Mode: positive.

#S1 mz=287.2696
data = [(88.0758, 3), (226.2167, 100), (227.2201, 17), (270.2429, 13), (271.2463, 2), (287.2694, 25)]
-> Likely formula C16H34N2O2 ([M+H]+, ion C16H35N2O2+). Observed at 3.9 min.
Peak formulas, by exact mass: 287.2694 C16H35N2O2+ (precursor); 270.2429 C16H32NO2+ loss of NH3; 226.2167 C14H28NO+ loss of C2H7NO
Chance of each structure for C16H34N2O2 [M+H]+: N-[2-(2-hydroxyethylamino)ethyl]dodecanamide, CCCCCCCCCCCC(=O)NCCNCCO 0.47; N-(2-aminoethyl)-N-(2-hydroxyethyl)dodecanamide, CCCCCCCCCCCC(=O)N(CCN)CCO 0.05; none of these 0.48

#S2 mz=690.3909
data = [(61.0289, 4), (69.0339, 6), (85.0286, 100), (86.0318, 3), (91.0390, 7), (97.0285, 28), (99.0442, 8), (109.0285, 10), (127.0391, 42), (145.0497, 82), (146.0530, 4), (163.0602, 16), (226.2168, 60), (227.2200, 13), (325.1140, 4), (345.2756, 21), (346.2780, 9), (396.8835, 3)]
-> Composition C30H60NO16+; not identified further. Observed at 4.0 min.
Peak formulas, by exact mass: 325.1140 C12H21O10+; 226.2168 C14H28NO+; 163.0602 C6H11O5+; 145.0497 C6H9O4+; 127.0391 C6H7O3+; 109.0285 C6H5O2+; 99.0442 C5H7O2+; 97.0285 C5H5O2+; 91.0390 C3H7O3+; 85.0286 C4H5O2+; 69.0339 C4H5O+; 61.0289 C2H5O2+

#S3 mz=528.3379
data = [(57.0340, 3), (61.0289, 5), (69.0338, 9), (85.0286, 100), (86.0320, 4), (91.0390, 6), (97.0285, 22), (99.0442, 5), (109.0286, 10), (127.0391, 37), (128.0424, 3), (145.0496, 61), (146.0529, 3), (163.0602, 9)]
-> Likely formula C24H46O11 ([M+NH4]+, ion C24H50NO11+). Class: Fatty Acyls. Observed at 4.1 min.
Peak formulas, by exact mass: 163.0602 C6H11O5+; 145.0496 C6H9O4+; 127.0391 C6H7O3+; 109.0286 C6H5O2+; 99.0442 C5H7O2+; 97.0285 C5H5O2+; 91.0390 C3H7O3+; 85.0286 C4H5O2+; 69.0338 C4H5O+; 61.0289 C2H5O2+

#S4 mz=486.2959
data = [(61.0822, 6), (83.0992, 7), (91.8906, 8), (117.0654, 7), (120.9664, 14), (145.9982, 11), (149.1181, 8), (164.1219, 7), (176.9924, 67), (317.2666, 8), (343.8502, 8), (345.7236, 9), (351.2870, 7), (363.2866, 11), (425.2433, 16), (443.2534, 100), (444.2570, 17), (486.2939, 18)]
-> Lipid LPE O-18:2 (C23H46NO6P, [M+Na]+); chains and positions are not fixed. This ion alone may not settle the call. Observed at 5.3 min.
Peak formulas, by exact mass: 486.2939 C23H46NNaO6P+ (precursor); 443.2534 C21H41NaO6P+ loss of C2H5N; 425.2433 C21H39NaO5P+ loss of C2H7NO; 363.2866 C21H40NaO3+; 351.2870 C20H40NaO3+; 176.9924 C3H7NaO5P+; 149.1181 C7H17O3+; 145.9982 C2H6NNaO3P+

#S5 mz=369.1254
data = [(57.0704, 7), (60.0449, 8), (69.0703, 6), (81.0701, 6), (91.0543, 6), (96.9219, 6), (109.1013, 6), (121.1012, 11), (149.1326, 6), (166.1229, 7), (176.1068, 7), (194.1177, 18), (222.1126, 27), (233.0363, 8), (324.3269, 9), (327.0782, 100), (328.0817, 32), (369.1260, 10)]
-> Likely formula C21H21O4P ([M+H]+, ion C21H22O4P+). Observed at 5.9 min.
Peak formulas, by exact mass: 369.1260 C21H22O4P+ (precursor); 327.0782 C18H16O4P+ loss of C3H6; 233.0363 C12H10O3P+; 149.1326 C11H17+; 121.1012 C9H13+; 109.1013 C8H13+; 91.0543 C7H7+; 81.0701 C6H9+; 69.0703 C5H9+; 57.0704 C4H9+
Chance of each structure for C21H21O4P [M+H]+: 2-Isopropylphenyl diphenyl phosphate, CC(C)c1ccccc1OP(=O)(Oc1ccccc1)Oc1ccccc1 0.15; diphenyl (4-propan-2-ylphenyl) phosphate, CC(C)c1ccc(OP(=O)(Oc2ccccc2)Oc2ccccc2)cc1 0.11; none of these 0.74

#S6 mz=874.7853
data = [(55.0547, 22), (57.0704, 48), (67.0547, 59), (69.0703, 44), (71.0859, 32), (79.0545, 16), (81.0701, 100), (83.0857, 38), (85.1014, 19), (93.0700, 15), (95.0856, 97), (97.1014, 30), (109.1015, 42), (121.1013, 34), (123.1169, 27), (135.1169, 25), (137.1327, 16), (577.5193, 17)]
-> Composition C55H104NO6+; not identified further. Class: Glycerolipids. Observed at 6.2 min.
Peak formulas, by exact mass: 577.5193 C37H69O4+; 137.1327 C10H17+; 135.1169 C10H15+; 123.1169 C9H15+; 121.1013 C9H13+; 109.1015 C8H13+; 97.1014 C7H13+; 95.0856 C7H11+; 93.0700 C7H9+; 85.1014 C6H13+; 83.0857 C6H11+; 81.0701 C6H9+; 79.0545 C6H7+; 71.0859 C5H11+; 69.0703 C5H9+; 67.0547 C5H7+; 57.0704 C4H9+; 55.0547 C4H7+

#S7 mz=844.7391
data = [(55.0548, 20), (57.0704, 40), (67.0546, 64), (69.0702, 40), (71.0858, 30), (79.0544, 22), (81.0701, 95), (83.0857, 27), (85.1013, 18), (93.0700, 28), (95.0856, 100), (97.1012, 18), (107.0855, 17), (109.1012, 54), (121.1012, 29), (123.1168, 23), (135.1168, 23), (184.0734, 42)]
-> The ion is best explained as C53H98NO6+. Observed at 8.1 min.
Peak formulas, by exact mass: 184.0734 C9H12O4+•; 135.1168 C10H15+; 123.1168 C9H15+; 121.1012 C9H13+; 109.1012 C8H13+; 107.0855 C8H11+; 97.1012 C7H13+; 95.0856 C7H11+; 93.0700 C7H9+; 85.1013 C6H13+; 83.0857 C6H11+; 81.0701 C6H9+; 79.0544 C6H7+; 71.0858 C5H11+; 69.0702 C5H9+; 67.0546 C5H7+; 57.0704 C4H9+; 55.0548 C4H7+

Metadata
Organism or sample type: Homo sapiens
MS platform: Q Exactive
Material: human milk
Tags: Human milk, Breastmilk
